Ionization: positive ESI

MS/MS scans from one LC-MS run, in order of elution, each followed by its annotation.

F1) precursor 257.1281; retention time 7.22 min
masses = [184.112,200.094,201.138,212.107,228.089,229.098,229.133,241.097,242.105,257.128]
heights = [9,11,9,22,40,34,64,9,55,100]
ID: Fragments: 229.133 C14H17N2O+, 229.098 C13H13N2O2+. Ion formula C15H17N2O2+; adduct and structure open. (p = 1.00)

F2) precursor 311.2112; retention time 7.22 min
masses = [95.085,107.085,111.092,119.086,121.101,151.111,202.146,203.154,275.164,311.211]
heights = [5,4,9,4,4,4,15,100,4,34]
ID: Fragments: 203.154 C13H19N2+, 111.092 C6H11N2+. Ion formula C20H27N2O+; adduct and structure open. (p = 0.94)

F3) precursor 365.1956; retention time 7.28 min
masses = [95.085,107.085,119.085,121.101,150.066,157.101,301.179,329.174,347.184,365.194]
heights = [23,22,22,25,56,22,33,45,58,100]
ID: Fragments: 347.184 C20H27O5+, 329.174 C20H25O4+, 301.179 C19H25O3+, 121.101 C9H13+, 119.085 C9H11+, 95.085 C7H11+. Ion C20H29O6+, likely [M+H]+ of C20H28O6; structure open. (p = 0.95)

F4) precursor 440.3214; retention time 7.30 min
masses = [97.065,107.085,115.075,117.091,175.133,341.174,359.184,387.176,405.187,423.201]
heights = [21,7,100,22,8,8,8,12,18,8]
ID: Fragment formulas: 117.091 C6H13O2+, 115.075 C6H11O2+. Ion C21H46NO8+, likely [M+NH4]+ of C21H42O8; structure open. Likely class: Organooxygen compounds. (p = 0.93)

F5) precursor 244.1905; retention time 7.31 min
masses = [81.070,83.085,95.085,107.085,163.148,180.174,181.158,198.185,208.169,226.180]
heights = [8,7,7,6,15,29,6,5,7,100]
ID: Peaks explained: 226.180 C13H24NO2+, 208.169 C13H22NO+, 180.174 C12H22N+, 163.148 C12H19+, 83.085 C6H11+, 81.070 C6H9+. Ion C13H26NO3+, likely [M+H]+ of C13H25NO3; structure open. Likely class: Fatty Acyls. (p = 0.99).
Candidates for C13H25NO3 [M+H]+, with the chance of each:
  21% 13-amino-13-oxotridecanoic acid, NC(=O)CCCCCCCCCCCC(=O)O (in silico)
  79% none of these

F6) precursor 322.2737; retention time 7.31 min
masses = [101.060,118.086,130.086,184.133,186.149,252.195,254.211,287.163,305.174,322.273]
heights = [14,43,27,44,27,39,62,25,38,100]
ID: Fragments: 254.211 C15H28NO2+, 252.195 C15H26NO2+, 184.133 C10H18NO2+, 118.086 C5H12NO2+. Ion formula C20H36NO2+; adduct and structure open. (p = 0.91)

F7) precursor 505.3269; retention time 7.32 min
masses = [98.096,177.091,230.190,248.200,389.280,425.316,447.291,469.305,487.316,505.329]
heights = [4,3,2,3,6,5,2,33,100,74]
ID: Ion formula C28H45N2O6+; adduct and structure open. (p = 0.97)

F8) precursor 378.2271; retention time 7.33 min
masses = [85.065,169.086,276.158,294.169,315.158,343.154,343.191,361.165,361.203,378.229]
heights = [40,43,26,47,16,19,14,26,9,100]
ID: Fragments: 294.169 C16H24NO4+, 169.086 C9H13O3+. Ion formula C21H32NO5+; adduct and structure open. (p = 0.99)

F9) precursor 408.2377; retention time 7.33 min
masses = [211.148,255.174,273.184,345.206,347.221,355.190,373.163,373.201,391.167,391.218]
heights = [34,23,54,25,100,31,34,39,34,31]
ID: Peaks explained: 373.201 C22H29O5+, 347.221 C21H31O4+, 273.184 C18H25O2+. Ion C22H34NO6+, likely [M+NH4]+ of C22H30O6; structure open. (p = 0.95)

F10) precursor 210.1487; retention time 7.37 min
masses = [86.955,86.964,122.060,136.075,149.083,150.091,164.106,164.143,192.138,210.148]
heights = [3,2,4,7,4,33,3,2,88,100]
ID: Ion C12H20NO2+, likely [M+H]+ of C12H19NO2; structure open. (p = 0.95)

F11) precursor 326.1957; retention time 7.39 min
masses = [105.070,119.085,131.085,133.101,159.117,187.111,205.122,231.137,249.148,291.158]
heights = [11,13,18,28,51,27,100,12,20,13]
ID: Fragments: 249.148 C15H21O3+, 205.122 C13H17O2+, 159.117 C12H15+, 133.101 C10H13+, 131.085 C10H11+, 119.085 C9H11+. Ion formula C17H28NO5+; adduct and structure open. (p = 1.00)

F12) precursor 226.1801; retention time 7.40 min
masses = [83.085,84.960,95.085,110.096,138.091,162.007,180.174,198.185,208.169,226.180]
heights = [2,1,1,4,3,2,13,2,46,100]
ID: Fragment formulas: 208.169 C13H22NO+, 180.174 C12H22N+, 138.091 C8H12NO+, 110.096 C7H12N+. Ion C13H24NO2+, likely [M+H]+ of C13H23NO2; structure open. (p = 0.87)

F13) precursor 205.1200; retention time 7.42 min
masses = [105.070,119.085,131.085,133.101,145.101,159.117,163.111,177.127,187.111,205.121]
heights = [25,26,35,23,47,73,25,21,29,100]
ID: Peaks explained: 187.111 C13H15O+, 163.111 C11H15O+, 159.117 C12H15+, 131.085 C10H11+, 119.085 C9H11+, 105.070 C8H9+. Ion formula C13H17O2+; adduct and structure open. (p = 0.92)

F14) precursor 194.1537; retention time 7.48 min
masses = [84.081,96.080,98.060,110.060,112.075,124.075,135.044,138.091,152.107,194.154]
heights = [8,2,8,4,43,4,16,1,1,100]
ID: Main product ions: 112.075 C6H10NO+, 98.060 C5H8NO+, 84.081 C5H10N+. Ion formula C12H20NO+; adduct and structure open. (p = 1.00)

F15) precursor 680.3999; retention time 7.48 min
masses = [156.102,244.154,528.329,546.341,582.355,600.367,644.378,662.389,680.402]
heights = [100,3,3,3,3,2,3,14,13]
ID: Fragment formulas: 662.389 C36H56NO10+, 156.102 C8H14NO2+. Best ion formula, uncertain: C36H58NO11+. (p = 0.61)

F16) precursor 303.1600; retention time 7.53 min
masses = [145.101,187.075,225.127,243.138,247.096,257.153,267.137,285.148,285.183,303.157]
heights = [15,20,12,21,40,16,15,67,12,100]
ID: Main product ions: 285.148 C18H21O3+, 247.096 C14H15O4+. Ion formula C18H23O4+; adduct and structure open. (p = 1.00)

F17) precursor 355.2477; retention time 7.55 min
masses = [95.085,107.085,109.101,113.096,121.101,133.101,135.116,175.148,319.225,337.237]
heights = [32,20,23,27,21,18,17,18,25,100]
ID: Main product ions: 337.237 C20H33O4+, 95.085 C7H11+. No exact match. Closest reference: FA 18:2;O3 ([M+H-H2O]+ 311.2217), shifted by +44.0262 (+C2H4O). Ion formula C20H35O5+. The formula is firmer than the structure.

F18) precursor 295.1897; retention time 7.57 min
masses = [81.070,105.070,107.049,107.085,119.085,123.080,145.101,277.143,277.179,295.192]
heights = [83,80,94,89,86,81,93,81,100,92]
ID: Main product ions: 277.179 C17H25O3+, 119.085 C9H11+, 107.085 C8H11+, 107.049 C7H7O+. Ion C17H27O4+, likely [M+H]+ of C17H26O4; structure open. (p = 0.91).
Candidates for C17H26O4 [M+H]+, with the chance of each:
  6% koshikalide, COC1C=CCCC(C)=CCC(C)=CC(=O)OC(CO)C1
  4% Phytuberin, CC(=O)OC(C)(C)C1CCC2(C)COC3(C)C=COC23C1
  90% none of these

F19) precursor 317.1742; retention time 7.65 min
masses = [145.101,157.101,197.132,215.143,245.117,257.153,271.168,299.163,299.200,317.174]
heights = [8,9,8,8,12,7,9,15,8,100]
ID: Assigned ions: 299.163 C19H23O3+, 271.168 C18H23O2+, 245.117 C15H17O3+, 215.143 C15H19O+, 197.132 C15H17+, 157.101 C12H13+. Ion formula C19H25O4+; adduct and structure open. (p = 1.00)

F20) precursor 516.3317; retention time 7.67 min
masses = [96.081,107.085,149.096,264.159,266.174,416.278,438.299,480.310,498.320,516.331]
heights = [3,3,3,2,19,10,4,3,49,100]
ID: Fragment formulas: 498.320 C30H44NO5+, 416.278 C25H38NO4+, 266.174 C15H24NO3+. Ion formula C30H46NO6+; adduct and structure open. (p = 1.00)
